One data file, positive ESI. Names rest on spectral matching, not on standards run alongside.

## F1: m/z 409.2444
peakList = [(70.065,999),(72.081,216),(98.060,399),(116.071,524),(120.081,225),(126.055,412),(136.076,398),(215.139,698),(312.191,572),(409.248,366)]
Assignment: Ion C20H33N4O5+, likely [M+H]+ of C20H32N4O5; structure open. Likely class: Polypeptides. RT = 1.1 min.
Ranked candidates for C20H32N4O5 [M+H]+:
CC(C)C(NC(=O)C1CCCN1C(=O)C1CCCN1C(=O)C1CCCN1)C(=O)O (in silico) (22%)
none of these (78%)
Assigned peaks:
409.248 C20H33N4O5+ precursor
312.191 C15H26N3O4+ (C5H7NO lost)
215.139 C10H19N2O3+
136.076 C8H10NO+
126.055 C6H8NO2+
120.081 C8H10N+
116.071 C5H10NO2+
98.060 C5H8NO+
72.081 C4H10N+
70.065 C4H8N+

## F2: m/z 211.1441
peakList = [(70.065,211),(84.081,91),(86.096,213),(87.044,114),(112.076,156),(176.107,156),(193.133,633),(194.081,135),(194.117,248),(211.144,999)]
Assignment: Ion formula C11H19N2O2+; adduct and structure open. RT = 1.2 min.
Assigned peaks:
211.144 C11H19N2O2+ precursor
194.117 C11H16NO2+ (NH3 lost)
193.133 C11H17N2O+ (H2O lost)
176.107 C11H14NO+ (H2O + NH3 lost)
112.076 C6H10NO+ (C5H9NO lost)
87.044 C4H7O2+
86.096 C5H12N+
84.081 C5H10N+
70.065 C4H8N+

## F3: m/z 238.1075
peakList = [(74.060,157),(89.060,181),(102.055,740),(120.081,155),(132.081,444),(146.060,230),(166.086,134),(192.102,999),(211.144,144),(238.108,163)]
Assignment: Ion C12H16NO4+, likely [M+H]+ of C12H15NO4; structure open. Likely class: Carboxylic acids and derivatives. RT = 0.8 min.
Ranked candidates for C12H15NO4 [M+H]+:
N-lactoyl-phenylalanine, CC(O)C(=O)NC(Cc1ccccc1)C(=O)O (6%)
2-[(2-methoxyacetyl)amino]-3-phenylpropanoic acid, COCC(=O)NC(Cc1ccccc1)C(=O)O (5%)
1-carboxyethylphenylalanine, CC(NC(Cc1ccccc1)C(=O)O)C(=O)O (3%)
none of these (86%)
Assigned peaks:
238.108 C12H16NO4+ precursor
192.102 C11H14NO2+ (CH2O2 lost)
166.086 C9H12NO2+ (C3H4O2 lost)
146.060 C9H8NO+ (C3H8O3 lost)
132.081 C9H10N+
120.081 C8H10N+
102.055 C4H8NO2+
89.060 C4H9O2+
74.060 C3H8NO+

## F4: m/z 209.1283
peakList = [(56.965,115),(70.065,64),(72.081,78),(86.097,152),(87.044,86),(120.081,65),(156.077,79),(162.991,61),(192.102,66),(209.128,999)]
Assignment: Ion formula C11H17N2O2+; adduct and structure open. RT = 1.3 min.
Assigned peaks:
209.128 C11H17N2O2+ precursor
192.102 C11H14NO2+ (NH3 lost)
120.081 C8H10N+ (C3H7NO2 lost)
87.044 C4H7O2+
86.097 C5H12N+
72.081 C4H10N+
70.065 C4H8N+

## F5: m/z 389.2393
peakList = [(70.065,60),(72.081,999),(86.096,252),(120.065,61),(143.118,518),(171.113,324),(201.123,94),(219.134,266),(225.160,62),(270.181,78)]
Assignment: Ion C17H33N4O6+, likely [M+H]+ of C17H32N4O6; structure open. Likely class: Polypeptides. RT = 1.5 min.
Ranked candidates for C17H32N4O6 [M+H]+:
CCC(C)C(NC(=O)CN)C(=O)NC(C(=O)NC(C(=O)O)C(C)O)C(C)C (in silico) (13%)
none of these (87%)
Assigned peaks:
270.181 C13H24N3O3+
225.160 C12H21N2O2+
219.134 C9H19N2O4+
201.123 C9H17N2O3+
171.113 C8H15N2O2+
143.118 C7H15N2O+
120.065 C4H10NO3+
86.096 C5H12N+
72.081 C4H10N+
70.065 C4H8N+

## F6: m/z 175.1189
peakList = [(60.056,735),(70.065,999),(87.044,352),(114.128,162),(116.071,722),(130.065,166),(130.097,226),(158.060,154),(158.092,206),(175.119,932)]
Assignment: Ion formula C6H15N4O2+; adduct and structure open. RT = 1.1 min.
Assigned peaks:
175.119 C6H15N4O2+ precursor
158.092 C6H12N3O2+ (NH3 lost)
130.097 C5H12N3O+ (CH3NO lost)
116.071 C5H10NO2+ (CH5N3 lost)
87.044 C4H7O2+ (C2H8N4 lost)
70.065 C4H8N+

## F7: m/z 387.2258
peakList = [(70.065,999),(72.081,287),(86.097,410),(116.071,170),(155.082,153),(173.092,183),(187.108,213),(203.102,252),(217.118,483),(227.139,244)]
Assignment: Ion C17H31N4O6+, likely [M+H]+ of C17H30N4O6; structure open. RT = 1.0 min.
Assigned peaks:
227.139 C11H19N2O3+
217.118 C9H17N2O4+
203.102 C8H15N2O4+
187.108 C8H15N2O3+
173.092 C7H13N2O3+
155.082 C7H11N2O2+
116.071 C5H10NO2+
86.097 C5H12N+
72.081 C4H10N+
70.065 C4H8N+

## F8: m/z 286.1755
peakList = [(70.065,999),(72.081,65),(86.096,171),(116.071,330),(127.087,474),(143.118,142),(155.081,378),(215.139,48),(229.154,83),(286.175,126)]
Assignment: Ion formula C13H24N3O4+; adduct and structure open. RT = 1.4 min.
Assigned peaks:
286.175 C13H24N3O4+ precursor
229.154 C11H21N2O3+ (C2H3NO lost)
215.139 C10H19N2O3+ (C3H5NO lost)
155.081 C7H11N2O2+
143.118 C7H15N2O+
127.087 C6H11N2O+
116.071 C5H10NO2+
86.096 C5H12N+
72.081 C4H10N+
70.065 C4H8N+

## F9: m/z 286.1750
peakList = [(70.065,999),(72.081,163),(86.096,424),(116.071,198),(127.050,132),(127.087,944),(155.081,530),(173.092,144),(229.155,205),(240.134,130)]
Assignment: Ion C13H24N3O4+, likely [M+H]+ of C13H23N3O4; structure open. RT = 0.8 min.
Ranked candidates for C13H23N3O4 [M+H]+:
Gly-Pro-Ile, CCC(C)C(NC(=O)C1CCCN1C(=O)CN)C(=O)O (15%)
Gly-Pro-Leu, CC(C)CC(NC(=O)C1CCCN1C(=O)CN)C(=O)O (10%)
none of these (75%)
Assigned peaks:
240.134 C11H18N3O3+ (C2H6O lost)
229.155 C11H21N2O3+ (C2H3NO lost)
173.092 C7H13N2O3+
155.081 C7H11N2O2+
127.087 C6H11N2O+
127.050 C5H7N2O2+
116.071 C5H10NO2+
86.096 C5H12N+
72.081 C4H10N+
70.065 C4H8N+

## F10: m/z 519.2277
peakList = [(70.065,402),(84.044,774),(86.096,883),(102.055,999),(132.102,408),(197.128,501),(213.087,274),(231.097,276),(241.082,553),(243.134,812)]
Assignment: Ion C21H35N4O11+, likely [M+H]+ of C21H34N4O11; structure open. RT = 1.5 min.
Ranked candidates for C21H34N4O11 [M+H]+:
CC(C)CC(NC(=O)C(CCC(=O)O)NC(=O)C(CCC(=O)O)NC(=O)C(N)CCC(=O)O)C(=O)O (in silico) (9%)
CCC(C)C(NC(=O)C(CCC(=O)O)NC(=O)C(CCC(=O)O)NC(=O)C(N)CCC(=O)O)C(=O)O (in silico) (6%)
none of these (85%)
Assigned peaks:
243.134 C11H19N2O4+
241.082 C10H13N2O5+
231.097 C9H15N2O5+
213.087 C9H13N2O4+
197.128 C10H17N2O2+
132.102 C6H14NO2+
102.055 C4H8NO2+
86.096 C5H12N+
84.044 C4H6NO+
70.065 C4H8N+

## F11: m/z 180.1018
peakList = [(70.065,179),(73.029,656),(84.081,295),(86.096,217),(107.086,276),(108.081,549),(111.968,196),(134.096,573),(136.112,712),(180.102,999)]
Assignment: Ion C10H14NO2+, likely [M+H]+ of C10H13NO2; structure open. RT = 0.9 min.
Assigned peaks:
180.102 C10H14NO2+ precursor
136.112 C9H14N+ (CO2 lost)
134.096 C9H12N+ (CH2O2 lost)
108.081 C7H10N+ (C3H4O2 lost)
107.086 C8H11+ (C2H3NO2 lost)
84.081 C5H10N+ (C5H4O2 lost)
73.029 C3H5O2+
70.065 C4H8N+

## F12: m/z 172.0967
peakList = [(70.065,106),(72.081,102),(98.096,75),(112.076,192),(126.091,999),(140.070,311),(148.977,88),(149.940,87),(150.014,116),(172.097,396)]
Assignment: Ion formula C8H14NO3+; adduct and structure open. RT = 1.4 min.
Assigned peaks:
172.097 C8H14NO3+ precursor
140.070 C7H10NO2+ (CH4O lost)
126.091 C7H12NO+ (CH2O2 lost)
112.076 C6H10NO+ (C2H4O2 lost)
98.096 C6H12N+ (C2H2O3 lost)
72.081 C4H10N+
70.065 C4H8N+

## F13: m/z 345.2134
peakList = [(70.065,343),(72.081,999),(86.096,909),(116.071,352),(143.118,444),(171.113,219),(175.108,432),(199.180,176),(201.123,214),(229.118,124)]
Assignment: Ion C15H29N4O5+, likely [M+H]+ of C15H28N4O5; structure open. Likely class: Polypeptides. RT = 1.4 min.
Ranked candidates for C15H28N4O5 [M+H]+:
CCC(C)C(NC(=O)CN)C(=O)NC(C(=O)NCC(=O)O)C(C)C (in silico) (7%)
CCC(C)C(N)C(=O)NCC(=O)NC(C(=O)NCC(=O)O)C(C)C (in silico) (6%)
none of these (87%)
Assigned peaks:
229.118 C10H17N2O4+
201.123 C9H17N2O3+
199.180 C11H23N2O+
175.108 C7H15N2O3+
171.113 C8H15N2O2+
143.118 C7H15N2O+
116.071 C5H10NO2+
86.096 C5H12N+
72.081 C4H10N+
70.065 C4H8N+

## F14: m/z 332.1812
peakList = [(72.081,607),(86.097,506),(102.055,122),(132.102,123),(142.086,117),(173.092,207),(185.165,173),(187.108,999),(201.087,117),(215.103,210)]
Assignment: Ion C14H26N3O6+, likely [M+H]+ of C14H25N3O6; structure open. RT = 0.9 min.
Assigned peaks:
215.103 C9H15N2O4+
201.087 C8H13N2O4+
187.108 C8H15N2O3+
185.165 C10H21N2O+
173.092 C7H13N2O3+
142.086 C7H12NO2+
132.102 C6H14NO2+
102.055 C4H8NO2+
86.097 C5H12N+
72.081 C4H10N+

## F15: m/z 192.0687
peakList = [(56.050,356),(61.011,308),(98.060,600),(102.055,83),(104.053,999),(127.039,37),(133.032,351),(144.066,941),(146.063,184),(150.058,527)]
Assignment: Neutral formula C7H13NO3S ([M+H]+); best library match N-acetyl-dl-methionine, SMILES CSCCC(N=C(C)O)C(=O)O. Could also be CCCC(=O)NC(CS)C(=O)O. Class: Organic acids and derivatives / Carboxylic acids and derivatives. RT = 1.1 min.
Assigned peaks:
150.058 C5H12NO2S+ (C2H2O lost)
146.063 C6H12NOS+ (CH2O2 lost)
144.066 C6H10NO3+ (CH4S lost)
133.032 C5H9O2S+ (C2H5NO lost)
104.053 C4H10NS+ (C3H4O3 lost)
102.055 C4H8NO2+ (C3H6OS lost)
98.060 C5H8NO+ (C2H6O2S lost)
61.011 C2H5S+
56.050 C3H6N+

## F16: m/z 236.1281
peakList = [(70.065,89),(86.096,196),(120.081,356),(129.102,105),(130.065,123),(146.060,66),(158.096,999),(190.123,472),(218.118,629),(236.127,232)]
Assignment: Ion C13H18NO3+, likely [M+H]+ of C13H17NO3; structure open. RT = 1.4 min.
Assigned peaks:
236.127 C13H18NO3+ precursor
218.118 C13H16NO2+ (H2O lost)
190.123 C12H16NO+ (CH2O2 lost)
158.096 C11H12N+ (C2H6O3 lost)
146.060 C9H8NO+ (C4H10O2 lost)
130.065 C9H8N+
120.081 C8H10N+
86.096 C5H12N+
70.065 C4H8N+

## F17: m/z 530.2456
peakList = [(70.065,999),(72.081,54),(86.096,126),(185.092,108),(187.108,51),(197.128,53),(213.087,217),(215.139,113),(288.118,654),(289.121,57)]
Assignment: Ion formula C22H36N5O10+; adduct and structure open. Likely class: Polypeptides. RT = 1.3 min.
Assigned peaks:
288.118 C11H18N3O6+
215.139 C10H19N2O3+
213.087 C9H13N2O4+
197.128 C10H17N2O2+
187.108 C8H15N2O3+
185.092 C8H13N2O3+
86.096 C5H12N+
72.081 C4H10N+
70.065 C4H8N+

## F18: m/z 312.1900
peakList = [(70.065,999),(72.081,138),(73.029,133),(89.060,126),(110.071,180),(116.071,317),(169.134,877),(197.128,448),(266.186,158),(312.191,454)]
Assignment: Ion C15H26N3O4+, likely [M+H]+ of C15H25N3O4; structure open. RT = 1.0 min.
Ranked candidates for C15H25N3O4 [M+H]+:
Pro-Val-Pro, CC(C)C(NC(=O)C1CCCN1)C(=O)N1CCCC1C(=O)O (30%)
Val-pro-pro, CC(C)C(N)C(=O)N1CCCC1C(=O)N1CCCC1C(=O)O (12%)
none of these (58%)
Assigned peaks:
312.191 C15H26N3O4+ precursor
266.186 C14H24N3O2+ (CH2O2 lost)
197.128 C10H17N2O2+
169.134 C9H17N2O+
116.071 C5H10NO2+
110.071 C5H8N3+
73.029 C3H5O2+
72.081 C4H10N+
70.065 C4H8N+

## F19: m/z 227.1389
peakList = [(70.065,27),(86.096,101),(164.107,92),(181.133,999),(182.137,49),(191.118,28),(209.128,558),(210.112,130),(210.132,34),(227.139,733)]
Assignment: Ion C11H19N2O3+, likely [M+H]+ of C11H18N2O3; structure open. RT = 1.4 min.
Assigned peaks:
227.139 C11H19N2O3+ precursor
210.112 C11H16NO3+ (NH3 lost)
209.128 C11H17N2O2+ (H2O lost)
181.133 C10H17N2O+ (CH2O2 lost)
164.107 C10H14NO+ (CH5NO2 lost)
86.096 C5H12N+

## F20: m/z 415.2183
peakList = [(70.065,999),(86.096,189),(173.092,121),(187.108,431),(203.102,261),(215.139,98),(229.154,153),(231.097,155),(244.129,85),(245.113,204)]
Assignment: Ion C18H31N4O7+, likely [M+H]+ of C18H30N4O7; structure open. RT = 1.2 min.
Assigned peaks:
245.113 C10H17N2O5+
244.129 C10H18N3O4+
231.097 C9H15N2O5+
229.154 C11H21N2O3+
215.139 C10H19N2O3+
203.102 C8H15N2O4+
187.108 C8H15N2O3+
173.092 C7H13N2O3+
86.096 C5H12N+
70.065 C4H8N+

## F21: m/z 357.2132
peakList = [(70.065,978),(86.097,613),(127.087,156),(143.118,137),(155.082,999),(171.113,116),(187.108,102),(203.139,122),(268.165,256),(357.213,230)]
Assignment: Ion C16H29N4O5+, likely [M+H]+ of C16H28N4O5; structure open. Likely class: Polypeptides. RT = 1.0 min.
Ranked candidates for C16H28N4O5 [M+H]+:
CCC(C)C(NC(=O)CNC(=O)C1CCCN1)C(=O)NC(C)C(=O)O (in silico) (8%)
CC(C)CC(NC(=O)CNC(=O)C1CCCN1)C(=O)NC(C)C(=O)O (in silico) (3%)
none of these (89%)
Assigned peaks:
357.213 C16H29N4O5+ precursor
268.165 C13H22N3O3+ (C3H7NO2 lost)
203.139 C9H19N2O3+
187.108 C8H15N2O3+
171.113 C8H15N2O2+
155.082 C7H11N2O2+
143.118 C7H15N2O+
127.087 C6H11N2O+
86.097 C5H12N+
70.065 C4H8N+

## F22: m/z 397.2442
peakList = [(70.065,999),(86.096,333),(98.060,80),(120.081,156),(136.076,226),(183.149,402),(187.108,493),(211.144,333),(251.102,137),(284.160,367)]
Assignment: Ion C19H33N4O5+, likely [M+H]+ of C19H32N4O5; structure open. Likely class: Polypeptides. RT = 1.3 min.
Ranked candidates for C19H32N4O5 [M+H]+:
CC(C)CC(N)C(=O)N1CCCC1C(=O)N1CCCC1C(=O)NC(C)C(=O)O (in silico) (7%)
CCC(C)C(N)C(=O)N1CCCC1C(=O)N1CCCC1C(=O)NC(C)C(=O)O (in silico) (7%)
none of these (86%)
Assigned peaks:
284.160 C13H22N3O4+
251.102 C12H15N2O4+
211.144 C11H19N2O2+
187.108 C8H15N2O3+
183.149 C10H19N2O+
136.076 C8H10NO+
120.081 C8H10N+
98.060 C5H8NO+
86.096 C5H12N+
70.065 C4H8N+

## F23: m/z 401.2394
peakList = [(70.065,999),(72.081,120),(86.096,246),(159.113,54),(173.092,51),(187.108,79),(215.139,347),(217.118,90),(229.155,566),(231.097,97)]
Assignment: Ion C18H33N4O6+, likely [M+H]+ of C18H32N4O6; structure open. RT = 1.5 min.
Assigned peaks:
231.097 C9H15N2O5+
229.155 C11H21N2O3+
217.118 C9H17N2O4+
215.139 C10H19N2O3+
187.108 C8H15N2O3+
173.092 C7H13N2O3+
159.113 C7H15N2O2+
86.096 C5H12N+
72.081 C4H10N+
70.065 C4H8N+

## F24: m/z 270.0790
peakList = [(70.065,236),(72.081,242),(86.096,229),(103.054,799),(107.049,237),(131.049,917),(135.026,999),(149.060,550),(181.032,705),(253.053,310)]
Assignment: Ion C12H16NO4S+, likely [M+H]+ of C12H15NO4S; structure open. Likely class: Carboxylic acids and derivatives. RT = 1.4 min.
Ranked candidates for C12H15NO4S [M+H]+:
NC(CSC(Cc1ccccc1)C(=O)O)C(=O)O (in silico) (20%)
NC(CSCC(C(=O)O)c1ccccc1)C(=O)O (in silico) (4%)
none of these (76%)
Assigned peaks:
253.053 C12H13O4S+ (NH3 lost)
181.032 C9H9O2S+ (C3H7NO2 lost)
149.060 C9H9O2+
135.026 C8H7S+
131.049 C9H7O+
107.049 C7H7O+
103.054 C8H7+
86.096 C5H12N+
72.081 C4H10N+
70.065 C4H8N+

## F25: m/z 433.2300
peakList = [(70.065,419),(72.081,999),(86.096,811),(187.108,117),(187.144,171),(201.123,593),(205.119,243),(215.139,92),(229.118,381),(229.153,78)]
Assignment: Ion C18H33N4O8+, likely [M+H]+ of C18H32N4O8; structure open. Likely class: Polypeptides. RT = 1.2 min.
Ranked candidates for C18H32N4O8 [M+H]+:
Asp-Leu-Val-Ser, CC(C)CC(NC(=O)C(N)CC(=O)O)C(=O)NC(C(=O)NC(CO)C(=O)O)C(C)C (8%)
CC(C)CC(NC(=O)C(CC(=O)O)NC(=O)C(N)C(C)C)C(=O)NC(CO)C(=O)O (in silico) (3%)
none of these (89%)
Assigned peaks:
229.118 C10H17N2O4+
215.139 C10H19N2O3+
205.119 C8H17N2O4+
201.123 C9H17N2O3+
187.144 C9H19N2O2+
187.108 C8H15N2O3+
86.096 C5H12N+
72.081 C4H10N+
70.065 C4H8N+

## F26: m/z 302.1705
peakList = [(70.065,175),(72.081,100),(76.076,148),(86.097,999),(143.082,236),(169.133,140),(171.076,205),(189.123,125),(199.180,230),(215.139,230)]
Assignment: Ion formula C13H24N3O5+; adduct and structure open. RT = 1.2 min.
Assigned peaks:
215.139 C10H19N2O3+ (C3H5NO2 lost)
199.180 C11H23N2O+
189.123 C8H17N2O3+
171.076 C7H11N2O3+
169.133 C9H17N2O+
143.082 C6H11N2O2+
86.097 C5H12N+
76.076 C3H10NO+
72.081 C4H10N+
70.065 C4H8N+

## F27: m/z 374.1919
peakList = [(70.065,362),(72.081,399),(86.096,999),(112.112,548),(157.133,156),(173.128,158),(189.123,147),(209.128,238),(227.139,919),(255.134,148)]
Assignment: Ion C16H28N3O7+, likely [M+H]+ of C16H27N3O7; structure open. RT = 1.5 min.
Assigned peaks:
255.134 C12H19N2O4+
227.139 C11H19N2O3+
209.128 C11H17N2O2+
189.123 C8H17N2O3+
173.128 C8H17N2O2+
157.133 C8H17N2O+
112.112 C7H14N+
86.096 C5H12N+
72.081 C4H10N+
70.065 C4H8N+

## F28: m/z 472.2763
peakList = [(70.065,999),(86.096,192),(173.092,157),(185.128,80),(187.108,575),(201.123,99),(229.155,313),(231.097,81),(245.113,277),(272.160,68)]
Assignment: Ion C21H38N5O7+, likely [M+H]+ of C21H37N5O7; structure open. Likely class: Polypeptides. RT = 1.4 min.
Assigned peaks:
272.160 C12H22N3O4+
245.113 C10H17N2O5+
231.097 C9H15N2O5+
229.155 C11H21N2O3+
201.123 C9H17N2O3+
187.108 C8H15N2O3+
185.128 C9H17N2O2+
173.092 C7H13N2O3+
86.096 C5H12N+
70.065 C4H8N+

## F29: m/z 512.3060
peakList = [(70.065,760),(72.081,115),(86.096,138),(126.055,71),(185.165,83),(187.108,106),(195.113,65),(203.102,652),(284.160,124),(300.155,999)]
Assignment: Ion C24H42N5O7+, likely [M+H]+ of C24H41N5O7; structure open. Likely class: Polypeptides. RT = 1.5 min.
Ranked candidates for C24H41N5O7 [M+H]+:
CC(C)CC(N)C(=O)NC(C(=O)N1CCCC1C(=O)N1CCCC1C(=O)NC(CO)C(=O)O)C(C)C (in silico) (7%)
CCC(C)C(N)C(=O)NC(C(=O)N1CCCC1C(=O)N1CCCC1C(=O)NC(CO)C(=O)O)C(C)C (in silico) (7%)
CCC(C)C(NC(=O)C(N)C(C)C)C(=O)N1CCCC1C(=O)N1CCCC1C(=O)NC(CO)C(=O)O (in silico) (3%)
none of these (83%)
Assigned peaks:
300.155 C13H22N3O5+
284.160 C13H22N3O4+
203.102 C8H15N2O4+
195.113 C10H15N2O2+
187.108 C8H15N2O3+
185.165 C10H21N2O+
126.055 C6H8NO2+
86.096 C5H12N+
72.081 C4H10N+
70.065 C4H8N+

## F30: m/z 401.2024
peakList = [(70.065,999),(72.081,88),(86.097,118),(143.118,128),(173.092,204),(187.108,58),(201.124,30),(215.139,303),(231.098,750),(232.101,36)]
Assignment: Ion C17H29N4O7+, likely [M+H]+ of C17H28N4O7; structure open. RT = 0.9 min.
Assigned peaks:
231.098 C9H15N2O5+
215.139 C10H19N2O3+
187.108 C8H15N2O3+
173.092 C7H13N2O3+
143.118 C7H15N2O+
86.097 C5H12N+
72.081 C4H10N+
70.065 C4H8N+

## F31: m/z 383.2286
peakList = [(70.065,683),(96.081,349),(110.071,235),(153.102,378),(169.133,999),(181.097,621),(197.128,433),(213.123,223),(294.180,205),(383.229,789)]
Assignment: Ion C18H31N4O5+, likely [M+H]+ of C18H30N4O5; structure open. Likely class: Polypeptides. RT = 1.3 min.
Assigned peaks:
383.229 C18H31N4O5+ precursor
294.180 C15H24N3O3+ (C3H7NO2 lost)
213.123 C10H17N2O3+
197.128 C10H17N2O2+
181.097 C9H13N2O2+
169.133 C9H17N2O+
153.102 C8H13N2O+
110.071 C5H8N3+
96.081 C6H10N+
70.065 C4H8N+

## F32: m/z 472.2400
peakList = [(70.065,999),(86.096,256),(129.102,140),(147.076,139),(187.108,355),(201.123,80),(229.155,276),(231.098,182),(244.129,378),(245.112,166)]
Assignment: Ion C20H34N5O8+, likely [M+H]+ of C20H33N5O8; structure open. RT = 1.1 min.
Assigned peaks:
245.112 C10H17N2O5+
244.129 C10H18N3O4+
231.098 C9H15N2O5+
229.155 C11H21N2O3+
201.123 C9H17N2O3+
187.108 C8H15N2O3+
147.076 C5H11N2O3+
129.102 C6H13N2O+
86.096 C5H12N+
70.065 C4H8N+

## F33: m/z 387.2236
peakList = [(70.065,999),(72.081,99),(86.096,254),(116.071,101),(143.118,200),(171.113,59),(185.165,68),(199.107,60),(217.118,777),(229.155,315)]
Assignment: Ion C17H31N4O6+, likely [M+H]+ of C17H30N4O6; structure open. Likely class: Polypeptides. RT = 1.5 min.
Ranked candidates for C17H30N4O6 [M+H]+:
CCC(C)C(NC(=O)CN)C(=O)N1CCCC1C(=O)NC(C(=O)O)C(C)O (in silico) (7%)
CC(C)CC(NC(=O)CN)C(=O)N1CCCC1C(=O)NC(C(=O)O)C(C)O (in silico) (3%)
none of these (90%)
Assigned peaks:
229.155 C11H21N2O3+
217.118 C9H17N2O4+
199.107 C9H15N2O3+
185.165 C10H21N2O+
171.113 C8H15N2O2+
143.118 C7H15N2O+
116.071 C5H10NO2+
86.096 C5H12N+
72.081 C4H10N+
70.065 C4H8N+

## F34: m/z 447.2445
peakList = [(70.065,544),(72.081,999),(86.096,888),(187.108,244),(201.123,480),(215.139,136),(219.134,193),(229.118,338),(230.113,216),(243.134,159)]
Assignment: Ion C19H35N4O8+, likely [M+H]+ of C19H34N4O8; structure open. Likely class: Polypeptides. RT = 1.4 min.
Ranked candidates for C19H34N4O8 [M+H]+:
CCC(C)C(NC(=O)C(CCC(=O)O)NC(=O)C(N)C(C)C)C(=O)NC(CO)C(=O)O (in silico) (16%)
none of these (84%)
Assigned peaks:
243.134 C11H19N2O4+
230.113 C9H16N3O4+
229.118 C10H17N2O4+
219.134 C9H19N2O4+
215.139 C10H19N2O3+
201.123 C9H17N2O3+
187.108 C8H15N2O3+
86.096 C5H12N+
72.081 C4H10N+
70.065 C4H8N+

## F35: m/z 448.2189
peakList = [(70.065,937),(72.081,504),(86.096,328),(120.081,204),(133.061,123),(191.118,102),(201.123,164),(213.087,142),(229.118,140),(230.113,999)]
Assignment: Ion C21H30N5O6+, likely [M+H]+ of C21H29N5O6; structure open. Likely class: Polypeptides. RT = 1.5 min.
Ranked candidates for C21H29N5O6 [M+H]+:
CC(N)C(=O)NC(Cc1ccccc1)C(=O)N1CCCC1C(=O)NC(CC(N)=O)C(=O)O (in silico) (12%)
CC(NC(=O)C(N)Cc1ccccc1)C(=O)N1CCCC1C(=O)NC(CC(N)=O)C(=O)O (in silico) (3%)
none of these (85%)
Assigned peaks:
230.113 C9H16N3O4+
229.118 C10H17N2O4+
213.087 C9H13N2O4+
201.123 C9H17N2O3+
191.118 C11H15N2O+
133.061 C4H9N2O3+
120.081 C8H10N+
86.096 C5H12N+
72.081 C4H10N+
70.065 C4H8N+

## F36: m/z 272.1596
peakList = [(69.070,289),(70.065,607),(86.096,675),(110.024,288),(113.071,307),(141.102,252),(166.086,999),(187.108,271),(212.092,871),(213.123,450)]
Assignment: Ion C12H22N3O4+, likely [M+H]+ of C12H21N3O4; structure open. Likely class: Carboxylic acids and derivatives. RT = 1.3 min.
Assigned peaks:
213.123 C10H17N2O3+ (C2H5NO lost)
212.092 C10H14NO4+ (C2H8N2 lost)
187.108 C8H15N2O3+ (C4H7NO lost)
166.086 C9H12NO2+
141.102 C7H13N2O+
113.071 C5H9N2O+
110.024 C5H4NO2+
86.096 C5H12N+
70.065 C4H8N+
69.070 C5H9+

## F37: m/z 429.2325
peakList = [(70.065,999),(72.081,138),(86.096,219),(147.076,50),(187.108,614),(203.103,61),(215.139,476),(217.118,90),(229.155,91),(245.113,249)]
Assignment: Ion C19H33N4O7+, likely [M+H]+ of C19H32N4O7; structure open. RT = 1.1 min.
Assigned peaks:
245.113 C10H17N2O5+
229.155 C11H21N2O3+
217.118 C9H17N2O4+
215.139 C10H19N2O3+
203.103 C8H15N2O4+
187.108 C8H15N2O3+
147.076 C5H11N2O3+
86.096 C5H12N+
72.081 C4H10N+
70.065 C4H8N+

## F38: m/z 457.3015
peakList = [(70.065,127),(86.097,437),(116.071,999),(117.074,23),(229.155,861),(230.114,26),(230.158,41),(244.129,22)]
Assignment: Ion formula C22H41N4O6+; adduct and structure open. Likely class: Carboxylic acids and derivatives. RT = 1.0 min.
Assigned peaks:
229.155 C11H21N2O3+
116.071 C5H10NO2+
86.097 C5H12N+
70.065 C4H8N+

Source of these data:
Source given for the study: environmental samples
Acquired on: Q Exactive
Preparation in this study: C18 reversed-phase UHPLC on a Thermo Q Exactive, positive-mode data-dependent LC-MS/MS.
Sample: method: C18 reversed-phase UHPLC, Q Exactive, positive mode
Study: EMP 500 Metabolomics
